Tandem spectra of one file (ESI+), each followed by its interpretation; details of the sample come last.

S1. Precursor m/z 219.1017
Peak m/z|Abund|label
129.0700|0.11|C10H9+ (loss of C3H6O3)
131.0856|0.18|C10H11+ (loss of C3H4O3)
141.0698|0.12|C11H9+ (loss of C2H6O3)
157.0647|0.13|C11H9O+ (loss of C2H6O2)
159.0804|0.22|C11H11O+ (loss of C2H4O2)
169.0646|0.10|C12H9O+ (loss of CH6O2)
174.0674|0.35|C11H10O2+•
175.0742|0.10|C11H11O2+ (loss of C2H4O)
186.0674|0.09|
189.0909|0.88|C12H13O2+ (loss of CH2O)
190.0943|0.14|
191.1068|0.07|C12H15O2+ (loss of CO)
201.0908|0.34|C13H13O2+ (loss of H2O)
219.1014|1.00|C13H15O3+ (precursor)
What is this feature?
Composition C13H15O3+; not identified further. RT = 257 s

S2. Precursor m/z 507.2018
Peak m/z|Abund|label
91.0547|0.03|C7H7+ benzyl/tropylium
119.0493|0.08|C8H7O+ (*C=Cc1ccc(O)cc1)
137.0597|0.09|C8H9O2+ (*Cc1ccc(O)c(OC)c1)
147.0440|1.00|C9H7O2+ coumaroyl acylium
148.0473|0.11|
151.0753|0.04|C9H11O2+
159.0806|0.03|C11H11O+
163.0753|0.03|C10H11O2+
174.0673|0.03|
175.0753|0.03|
189.0909|0.15|C12H13O2+
201.0909|0.07|C13H13O2+
219.1015|0.82|C13H15O3+
220.1047|0.13|
What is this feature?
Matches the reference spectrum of Lariciresinol p-coumarate. Formula C29H30O8, ion [M+H]+, structure COc1cc(CC2COC(c3ccc(O)c(OC)c3)C2COC(=O)C=Cc2ccc(O)cc2)ccc1O. Class: Lignans, neolignans and related compounds / Furanoid lignans. RT = 258 s

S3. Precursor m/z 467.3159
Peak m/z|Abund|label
95.0860|0.51|C7H11+
107.0859|0.51|C8H11+
119.0857|0.88|C9H11+
121.1014|0.49|
145.1012|0.67|C11H13+
159.1168|0.57|C12H15+
173.1325|0.69|C13H17+
185.1324|0.60|C14H17+
187.1481|1.00|C14H19+
199.1481|0.75|C15H19+
201.1637|0.77|C15H21+
221.1534|0.46|
421.3091|0.58|C29H41O2+ (loss of CH2O2)
467.3187|0.51|C30H43O4+ (precursor)
Which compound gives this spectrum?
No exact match. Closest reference: arjunic acid, CC1(C)CCC2(C(=O)O)CCC3(C)C(=CCC4C5(C)CC(O)C(O)C(C)(C)C5CCC43C)C2C1O ([M+H-H2O]+ 471.3469), shifted by -4.0313 (-H4). 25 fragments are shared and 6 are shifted. Ion formula C30H43O4+. The formula is firmer than the structure. RT = 258 s

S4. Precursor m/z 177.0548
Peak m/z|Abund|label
91.0547|0.02|
119.0493|0.07|C8H7O+ (loss of C2H2O2)
121.0286|0.04|
147.0441|0.07|C9H7O2+ (loss of CH2O)
149.0233|1.00|C8H5O3+ (loss of C2H4)
150.0266|0.11|
Identity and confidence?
Composition C10H9O3+; not identified further. RT = 262 s

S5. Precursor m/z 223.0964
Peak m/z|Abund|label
113.9640|0.02|
125.0713|0.01|
141.9587|0.01|
149.0233|1.00|C8H5O3+ (loss of C4H10O)
150.0267|0.11|
155.9746|0.04|
156.9838|0.02|
159.9690|0.02|
165.0543|0.01|
176.9805|0.01|
177.0546|0.24|C10H9O3+ (loss of C2H6O)
177.9564|0.03|
178.0582|0.04|
200.9722|0.04|
Best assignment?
Best structure, with high confidence: Diethyl phthalate, CCOC(=O)c1ccccc1C(=O)OCC (C12H14O4, [M+H]+). Likely class: Benzene and substituted derivatives. RT = 262 s.
Possible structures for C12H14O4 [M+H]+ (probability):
91% Diethyl phthalate, CCOC(=O)c1ccccc1C(=O)OCC
9% not listed

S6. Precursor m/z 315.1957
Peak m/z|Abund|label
95.0860|0.05|C7H11+
109.1015|0.04|C8H13+
121.1014|0.04|
147.0804|0.11|C10H11O+
149.0597|0.04|C9H9O2+
149.0961|0.12|C10H13O+
161.0960|0.20|C11H13O+
253.1948|0.04|C19H25+ (loss of CH2O3)
269.1895|0.07|C19H25O+ (loss of CH2O2)
271.2052|0.07|C19H27O+ (loss of CO2)
299.2000|0.04|
300.0625|0.19|
301.0657|0.04|
315.1952|1.00|C20H27O3+ (precursor)
What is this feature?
Composition C20H27O3+; not identified further. RT = 263 s

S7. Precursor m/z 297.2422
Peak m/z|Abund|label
81.0705|0.21|C6H9+
93.0704|0.09|C7H9+
95.0860|0.20|C7H11+
107.0859|0.09|C8H11+
109.1015|0.15|C8H13+
113.0964|0.10|C7H13O+
121.1014|0.13|
127.1119|0.08|C8H15O+
133.0648|1.00|C9H9O+
134.0682|0.13|
135.1167|0.11|C10H15+
145.1012|0.10|C11H13+
186.2216|0.22|
279.2316|0.27|C18H31O2+ (loss of H2O)
What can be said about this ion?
Composition C18H33O3+; not identified further. RT = 264 s

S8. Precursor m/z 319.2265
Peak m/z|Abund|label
109.1014|0.24|C8H13+
123.1169|0.24|C9H15+
133.1011|0.14|
147.1168|0.17|C11H15+
151.1117|0.24|C10H15O+
163.1116|0.12|C11H15O+
193.1222|0.16|C12H17O2+
199.1480|0.14|C15H19+
255.2104|0.63|C19H27+ (loss of CH2O2 + H2O)
256.2138|0.16|
273.2209|1.00|C19H29O+ (loss of CH2O2)
274.2244|0.24|
301.2156|0.41|C20H29O2+ (loss of H2O)
319.2256|0.51|C20H31O3+ (precursor)
What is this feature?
Composition C20H31O3+; not identified further. Likely class: Prenol lipids. RT = 265 s

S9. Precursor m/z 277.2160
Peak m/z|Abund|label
81.0704|0.29|C6H9+
93.0704|0.31|C7H9+
95.0860|0.21|C7H11+
107.0858|0.22|C8H11+
109.1015|0.16|C8H13+
119.0857|0.18|C9H11+
121.1013|0.26|
133.1012|0.22|
135.1169|0.15|C10H15+
147.1167|0.22|C11H15+
149.1325|0.15|C11H17+
207.1379|0.15|C13H19O2+ (loss of C5H10)
217.1949|0.25|C16H25+ (loss of C2H4O2)
277.2157|1.00|C18H29O2+ (precursor)
Which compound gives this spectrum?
Composition C18H29O2+; not identified further. Likely class: Fatty Acyls. RT = 270 s

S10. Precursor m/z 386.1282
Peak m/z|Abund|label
105.0703|0.07|C8H9+
106.0666|0.03|
108.0450|0.04|C6H6NO+
137.0611|0.03|
156.0114|0.06|C6H6NO2S+
203.1069|0.05|C13H15O2+
229.1082|0.44|C12H13N4O+
230.1153|0.25|C12H14N4O+•
231.1237|0.24|C12H15N4O+
232.1276|0.04|
293.0697|0.04|C12H13N4O3S+ (loss of C6H7N)
311.0799|0.04|
320.1504|0.06|C18H18N5O+ (loss of H2O2S)
386.1279|1.00|C18H20N5O3S+ (precursor)
Identity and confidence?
Ion C18H20N5O3S+, likely [M+H]+ of C18H19N5O3S; structure open. RT = 272 s

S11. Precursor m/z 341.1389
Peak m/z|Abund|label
95.0860|0.08|C7H11+
137.0597|1.00|C8H9O2+
138.0629|0.10|
147.0440|0.23|C9H7O2+
163.0755|0.10|C10H11O2+
175.0757|0.10|C11H11O2+
187.0753|0.13|C12H11O2+
189.0912|0.08|C12H13O2+
217.0854|0.07|C13H13O3+
263.1108|0.06|
271.0966|0.10|C16H15O4+ (loss of C4H6O)
291.1010|0.16|C19H15O3+ (loss of CH6O2)
323.1286|0.09|C20H19O4+ (loss of H2O)
341.1416|0.17|C20H21O5+ (precursor)
What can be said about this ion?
Composition C20H21O5+; not identified further. RT = 272 s.
Possible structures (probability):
23% pinoresinol, COc1cc(C2OCC3C(c4ccc(O)c(OC)c4)OCC23)ccc1O as [M+H-H2O]+
3% COc1cc(C2OCC3C(c4ccc5c(c4)CO5)OCC23)ccc1O as [M+H]+
74% not listed

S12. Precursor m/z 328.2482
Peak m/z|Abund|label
81.0705|0.14|C6H9+
93.0703|0.11|C7H9+
95.0859|0.15|C7H11+
107.0858|0.13|C8H11+
109.1015|0.15|C8H13+
114.1279|1.00|C7H16N+
121.1013|0.22|
135.1168|0.15|C10H15+
139.1117|0.21|C9H15O+
156.1382|0.20|C9H18NO+
205.1948|0.26|C15H25+
233.1900|0.11|C16H25O+ (loss of C2H9NO3)
268.2263|0.16|C16H30NO2+ (loss of C2H4O2)
328.2475|0.54|C18H34NO4+ (precursor)
What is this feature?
Composition C18H34NO4+; not identified further. RT = 273 s

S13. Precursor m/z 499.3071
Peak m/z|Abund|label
121.0651|0.41|C8H9O+
133.1012|0.41|
135.1169|0.41|C10H15+
137.0598|0.53|C8H9O2+
159.1168|0.50|C12H15+
161.1324|0.46|C12H17+
173.1324|0.87|C13H17+
185.1325|0.55|C14H17+
187.1481|0.72|C14H19+
231.1382|0.41|C15H19O2+
409.3103|0.54|C28H41O2+ (loss of C2H2O4)
435.2894|1.00|C29H39O3+ (loss of CH2O2 + H2O)
436.2938|0.47|
453.3003|0.65|C29H41O4+ (loss of CH2O2)
What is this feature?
Ion formula probably C30H43O6+. RT = 274 s

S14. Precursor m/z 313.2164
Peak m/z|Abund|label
95.0860|0.08|C7H11+
109.1014|0.07|C8H13+
147.0804|0.07|C10H11O+
149.0597|0.18|C9H9O2+
211.1480|0.19|C16H19+
225.1636|0.08|C17H21+ (loss of C4H8O2)
251.1791|0.09|C19H23+ (loss of C2H6O2)
253.1582|0.07|C18H21O+ (loss of C3H8O)
267.1737|0.07|C19H23O+ (loss of C2H6O)
269.1897|0.39|C19H25O+ (loss of C2H4O)
270.1927|0.07|
279.2319|0.09|
300.0622|0.21|
313.2150|1.00|C21H29O2+ (precursor)
What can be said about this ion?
Composition C21H29O2+; not identified further. RT = 274 s.
Possible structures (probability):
9% spiro[androst-5-en-3,2'-(1,3)-dioxolane]-17-one, CC12CCC3C(CC=C4CC5(CCC43C)OCCO5)C1CCC2=O as [M+H-H2O]+
8% dydrogesterone, CC(=O)C1CCC2C3C=CC4=CC(=O)CCC4(C)C3CCC12C as [M+H]+
8% hydroxyprogesterone, CC(=O)C1(O)CCC2C3CCC4=CC(=O)CCC4(C)C3CCC21C as [M+H-H2O]+
5% Dehydroepiandrosterone acetate, CC(=O)OC1CCC2(C)C(=CCC3C4CCC(=O)C4(C)CCC32)C1 as [M+H-H2O]+
70% not listed

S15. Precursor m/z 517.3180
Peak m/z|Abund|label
107.0858|0.72|C8H11+
109.1016|0.66|C8H13+
121.1015|0.80|
133.1012|0.87|
147.1169|0.82|C11H15+
159.1169|0.86|C12H15+
171.1170|0.66|C13H15+
173.1324|1.00|C13H17+
175.1505|0.69|
185.1323|0.72|C14H17+
187.1483|0.89|C14H19+
279.1229|0.92|
435.2896|0.77|C29H39O3+ (loss of CH6O4)
481.2951|0.63|C30H41O5+ (loss of 2 H2O)
Best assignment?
Level 3: related to the [M+H]+ ion of ilexgeninA, CC1CCC2(C(=O)O)CCC3(C)C(=CCC4C5(C)CCC(O)C(C)(C(=O)O)C5CCC43C)C2C1(C)O, with +O -H2 (+13.9793 Da). (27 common, 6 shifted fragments) Likely C30H44O7, observed as [M+H]+. Treat the relationship as a lead only. RT = 275 s

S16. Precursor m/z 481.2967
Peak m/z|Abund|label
119.0857|0.32|C9H11+
131.0857|0.32|C10H11+
133.1011|0.29|
145.1011|0.35|C11H13+
159.1168|0.42|C12H15+
171.1169|0.36|C13H15+
173.1324|0.60|C13H17+
185.1324|1.00|C14H17+
187.1485|0.50|C14H19+
221.1534|0.51|C14H21O2+
231.1382|0.41|C15H19O2+
389.2841|0.30|C28H37O+ (loss of C2H4O4)
407.2948|0.47|C28H39O2+ (loss of C2H2O3)
481.3013|0.39|
Best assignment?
Composition C30H41O5+; not identified further. RT = 275 s

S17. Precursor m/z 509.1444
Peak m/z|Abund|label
137.0598|0.03|
162.0673|0.05|
273.0751|0.04|
286.0463|0.05|
301.0703|0.38|C16H13O6+
302.0738|0.07|
315.0499|0.07|C16H11O7+
329.0652|1.00|C17H13O7+
330.0699|0.30|
331.0758|0.06|
479.1322|0.05|C26H23O9+ (loss of CH2O)
491.1331|0.26|C27H23O9+ (loss of H2O)
492.1360|0.10|
509.1439|0.58|C27H25O10+ (precursor)
Which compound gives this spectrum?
Ion C27H25O10+, likely [M+H]+ of C27H24O10; structure open. RT = 278 s

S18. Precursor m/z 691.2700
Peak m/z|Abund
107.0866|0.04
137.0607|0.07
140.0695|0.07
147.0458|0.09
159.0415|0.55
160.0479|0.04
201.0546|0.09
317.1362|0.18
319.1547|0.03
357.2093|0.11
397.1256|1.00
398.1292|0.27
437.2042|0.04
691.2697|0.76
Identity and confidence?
No annotation. RT = 278 s

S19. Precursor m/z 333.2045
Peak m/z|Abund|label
95.0859|0.08|C7H11+
109.1015|0.10|C8H13+
121.1013|0.09|
173.1326|0.09|C13H17+
201.1639|0.07|C15H21+
243.2102|0.09|C18H27+ (loss of C2H2O4)
253.1949|0.08|C19H25+ (loss of CH4O4)
269.1901|0.11|C19H25O+ (loss of CH2O2 + H2O)
271.2051|0.21|C19H27O+ (loss of CH2O3)
287.2005|0.16|C19H27O2+ (loss of CH2O2)
289.2159|0.13|C19H29O2+ (loss of CO2)
315.1950|0.11|C20H27O3+ (loss of H2O)
317.2098|0.11|
333.2038|1.00|C20H29O4+ (precursor)
What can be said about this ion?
Ion formula probably C20H29O4+. RT = 279 s

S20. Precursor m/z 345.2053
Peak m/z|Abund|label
137.0597|0.03|
157.1009|0.02|
171.0804|0.10|C12H11O+
203.1066|1.00|C13H15O2+
204.1100|0.17|
215.1067|0.04|C14H15O2+
227.1429|0.08|C16H19O+
229.1220|0.02|
267.1742|0.04|
285.1845|0.11|C19H25O2+ (loss of C2H4O2)
286.1876|0.03|
329.0640|0.03|
330.0717|0.02|
345.2053|0.28|C21H29O4+ (precursor)
Identity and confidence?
Ion C21H29O4+, likely [M+H]+ of C21H28O4; structure open. Likely class: Prenol lipids. RT = 282 s.
Possible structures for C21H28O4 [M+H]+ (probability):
38% Methyl 15-hydroxy-7-oxodehydroabietate, COC(=O)C1(C)CCCC2(C)c3ccc(C(C)(C)O)cc3C(=O)CC12
27% COC(=O)C1(C)CCCC2(C)c3cc(OC)c(C(C)=O)cc3CCC12
5% COC(=O)C1(C)CCCC2(C)c3cc(O)c(C(C)C)cc3C(=O)CC12
30% not listed

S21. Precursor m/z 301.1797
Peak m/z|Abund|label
95.0860|0.08|C7H11+
109.1015|0.37|C8H13+
116.0708|0.07|
131.0856|0.51|C10H11+
132.0889|0.06|
133.0648|0.05|C9H9O+
133.1012|0.05|
143.0856|0.08|C11H11+
173.0960|0.05|C12H13O+
179.0338|0.07|
255.1741|0.43|C18H23O+ (loss of CH2O2)
255.2090|0.06|
256.1774|0.11|
301.1796|1.00|C19H25O3+ (precursor)
Best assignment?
Ion C19H25O3+, likely [M+H]+ of C19H24O3; structure open. Likely class: Prenol lipids. RT = 285 s.
Possible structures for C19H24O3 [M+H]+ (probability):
49% Angustanoic acid G, CC(=O)c1ccc2c(c1)CCC1C(C)(C(=O)O)CCCC21C
51% not listed

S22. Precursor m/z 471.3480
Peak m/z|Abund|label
107.0858|0.16|C8H11+
119.0857|0.20|C9H11+
121.1013|0.16|
133.1012|0.15|
147.1167|0.34|C11H15+
175.1480|0.19|C13H19+
177.1637|0.24|C13H21+
187.1480|0.35|C14H19+
189.1637|0.29|C14H21+
201.1637|0.94|C15H21+
202.1670|0.17|
205.1586|1.00|C14H21O+
206.1619|0.17|
407.3306|0.31|C29H43O+ (loss of CH2O2 + H2O)
What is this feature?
Composition C30H47O4+; not identified further. Likely class: Prenol lipids. RT = 287 s.
Possible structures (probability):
30% euscaphic acid, CC1CCC2(C(=O)O)CCC3(C)C(=CCC4C5(C)CC(O)C(O)C(C)(C)C5CCC43C)C2C1(C)O as [M+H-H2O]+
4% Goreishic acid I, CC1=C2C3=CCC4C5(C)CC(O)C(O)C(C)(C)C5CCC4(C)C3(C)CCC2(C(=O)O)CCC1C as [M+H]+
3% 3-Oxopomolic acid, CC1CCC2(C(=O)O)CCC3(C)C(=CCC4C5(C)CCC(=O)C(C)(C)C5CCC43C)C2C1(C)O as [M+H]+
63% not listed

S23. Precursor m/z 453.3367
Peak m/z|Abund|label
95.0859|0.20|C7H11+
119.0856|0.23|C9H11+
121.1013|0.19|
133.1011|0.18|
145.1011|0.21|C11H13+
159.1167|0.19|C12H15+
175.1480|0.21|C13H19+
177.1636|0.27|C13H21+
187.1480|0.33|C14H19+
189.1636|0.49|C14H21+
201.1636|0.73|C15H21+
205.1585|1.00|C14H21O+
206.1619|0.18|
407.3307|0.29|C29H43O+ (loss of CH2O2)
What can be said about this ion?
Composition C30H45O3+; not identified further. Likely class: Prenol lipids. RT = 288 s

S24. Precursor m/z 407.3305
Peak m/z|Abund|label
95.0859|0.19|C7H11+
107.0858|0.21|C8H11+
119.0857|0.18|C9H11+
121.1013|0.21|
145.1011|0.20|C11H13+
163.1116|0.16|C11H15O+
173.1324|0.18|C13H17+
175.1481|0.21|C13H19+
177.1636|0.33|C13H21+
187.1479|0.40|C14H19+
201.1635|0.49|C15H21+
205.1585|1.00|C14H21O+
206.1619|0.18|
407.3304|0.29|C29H43O+ (precursor)
What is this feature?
Composition C29H43O+; not identified further. RT = 288 s

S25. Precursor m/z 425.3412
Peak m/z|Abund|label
95.0859|0.56|C7H11+
107.0858|0.46|C8H11+
119.0857|0.44|C9H11+
121.1013|0.48|
133.1012|0.37|
135.1167|0.37|C10H15+
147.1167|0.65|C11H15+
163.1479|0.41|C12H19+
187.1479|0.68|C14H19+
189.1636|0.45|C14H21+
201.1636|1.00|C15H21+
203.1793|0.97|C15H23+
205.1586|0.73|C14H21O+
425.3409|0.49|C29H45O2+ (precursor)
Best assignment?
Composition C29H45O2+; not identified further. Likely class: Prenol lipids. RT = 289 s

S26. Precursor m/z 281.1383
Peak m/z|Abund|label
81.0340|0.04|C5H5O+
81.0704|0.04|
83.0497|0.11|C5H7O+
85.0289|0.11|C4H5O2+
91.0394|0.06|C3H7O3+
107.0858|0.48|C8H11+
108.0892|0.06|
111.0443|0.10|C6H7O2+
119.0857|0.08|C9H11+
129.0546|0.10|C6H9O3+
135.0804|1.00|C9H11O+
136.0836|0.12|
147.0650|0.09|C6H11O4+
264.0827|0.04|
What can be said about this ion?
Composition C15H21O5+; not identified further. RT = 290 s.
Possible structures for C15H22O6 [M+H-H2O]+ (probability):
9% Cc1ccc(C2OC(CO)C(O)C(C(O)CO)O2)cc1C
5% Cc1ccc(C2OCC(O)C(C(O)C(O)CO)O2)c(C)c1
86% not listed

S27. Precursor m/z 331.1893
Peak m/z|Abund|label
81.0705|0.29|C6H9+
95.0859|0.28|C7H11+
107.0858|0.26|C8H11+
109.1014|0.35|C8H13+
133.1010|0.26|
149.0597|0.25|C9H9O2+
203.1067|0.29|C13H15O2+
267.1741|0.28|C19H23O+ (loss of CH2O2 + H2O)
269.1896|0.27|C19H25O+ (loss of CH2O3)
285.1845|0.79|C19H25O2+ (loss of CH2O2)
287.2001|0.37|C19H27O2+ (loss of CO2)
313.1798|0.24|C20H25O3+ (loss of H2O)
315.1948|0.28|
331.1884|1.00|C20H27O4+ (precursor)
Best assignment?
Composition C20H27O4+; not identified further. RT = 292 s

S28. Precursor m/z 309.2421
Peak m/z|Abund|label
81.0704|0.59|C6H9+
83.0861|0.30|C6H11+
85.0653|0.40|C5H9O+
95.0859|0.55|C7H11+
109.1015|0.51|C8H13+
113.0963|0.30|C7H13O+
121.1013|0.38|
123.1170|0.30|C9H15+
135.1168|0.65|C10H15+
149.1324|0.76|C11H17+
245.2299|0.63|
263.2365|1.00|C18H31O+ (loss of CH2O2)
291.1997|0.41|
291.2361|0.37|
Best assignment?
Composition C19H33O3+; not identified further. RT = 293 s

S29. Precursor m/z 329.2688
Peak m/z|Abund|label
81.0705|0.74|C6H9+
83.0861|0.60|C6H11+
93.0703|0.39|C7H9+
95.0860|0.57|C7H11+
97.1016|0.43|C7H13+
107.0858|0.38|C8H11+
109.1015|0.42|C8H13+
121.1014|0.43|
135.1168|0.38|C10H15+
149.1325|0.32|C11H17+
267.1741|0.45|
277.2160|0.27|C18H29O2+ (loss of CH8O2)
285.1846|0.28|
329.2685|1.00|C19H37O4+ (precursor)
Annotation?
Ion C19H37O4+, likely [M+H]+ of C19H36O4; structure open. Likely class: Glycerolipids. RT = 295 s

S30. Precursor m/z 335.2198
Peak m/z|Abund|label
95.0860|0.17|C7H11+
109.1015|0.15|C8H13+
121.1014|0.18|
135.1169|0.28|C10H15+
147.1168|0.12|C11H15+
149.1325|0.29|C11H17+
161.1324|0.18|C12H17+
255.2105|0.18|
273.2210|0.29|C17H30NaO+ (loss of CH2O3)
283.2054|0.13|
291.2315|0.72|C17H32NaO2+ (loss of CO2)
301.2159|0.67|
319.2261|0.15|
335.2191|1.00|C18H32NaO4+ (precursor)
Best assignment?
Ion C18H32NaO4+, likely [M+Na]+ of C18H32O4; structure open. RT = 296 s

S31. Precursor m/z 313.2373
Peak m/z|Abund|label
81.0705|1.00|C6H9+
83.0861|0.76|C6H11+
93.0703|0.39|C7H9+
95.0860|0.83|C7H11+
107.0859|0.36|C8H11+
111.0807|0.31|C7H11O+
123.1169|0.30|C9H15+
125.0962|0.30|C8H13O+
149.0596|0.36|C9H9O2+
175.0968|0.30|C8H15O4+
269.1896|0.43|
277.2160|0.66|C18H29O2+ (loss of 2 H2O)
295.2266|0.33|C18H31O3+ (loss of H2O)
300.0623|0.29|
Identity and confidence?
Composition C18H33O4+; not identified further. RT = 298 s

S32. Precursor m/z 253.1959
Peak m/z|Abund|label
81.0705|0.15|C6H9+
95.0859|0.22|C7H11+
107.0857|0.16|C8H11+
109.1015|0.17|C8H13+
121.1013|0.12|
131.0857|0.16|C10H11+
133.1012|0.14|
155.0854|0.42|C12H11+ (loss of C7H14)
159.1167|0.21|C12H15+ (loss of C7H10)
171.1168|0.13|C13H15+ (loss of C6H10)
173.1325|0.25|C13H17+ (loss of C6H8)
197.1351|0.29|
211.1481|0.50|C16H19+ (loss of C3H6)
253.1952|1.00|C19H25+ (precursor)
Best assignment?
Composition C19H25+; not identified further. RT = 303 s

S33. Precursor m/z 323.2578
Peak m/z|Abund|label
81.0704|0.27|C6H9+
95.0859|0.40|C7H11+
99.0808|0.25|C6H11O+
109.1014|0.27|C8H13+
135.1168|0.59|C10H15+
149.1324|0.59|C11H17+
163.1479|0.24|C12H19+
181.1221|0.24|C11H17O2+
259.2417|0.25|C19H31+ (loss of CH2O2 + H2O)
277.2523|1.00|C19H33O+ (loss of CH2O2)
278.2556|0.26|
287.2364|0.22|C20H31O+ (loss of 2 H2O)
305.2469|0.35|C20H33O2+ (loss of H2O)
323.2575|0.25|C20H35O3+ (precursor)
What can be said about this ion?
Ion C20H35O3+, likely [M+H]+ of C20H34O3; structure open. Likely class: Prenol lipids. RT = 304 s.
Possible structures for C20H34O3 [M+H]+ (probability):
13% Imbricatolic Acid, C=C1CCC2C(C)(C(=O)O)CCCC2(C)C1CCC(C)CCO
87% not listed

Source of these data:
Organism listed for the study: Homo sapiens
MS platform: Q Exactive
Study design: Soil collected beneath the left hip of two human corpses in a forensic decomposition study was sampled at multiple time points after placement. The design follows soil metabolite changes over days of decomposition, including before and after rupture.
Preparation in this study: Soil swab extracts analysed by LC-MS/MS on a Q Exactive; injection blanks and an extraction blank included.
Time: 0 days since placement
Material: soil beneath corpse left hip
Health: pre rupture
Treatment: corpse decomposition
Setting: pine forest
Project: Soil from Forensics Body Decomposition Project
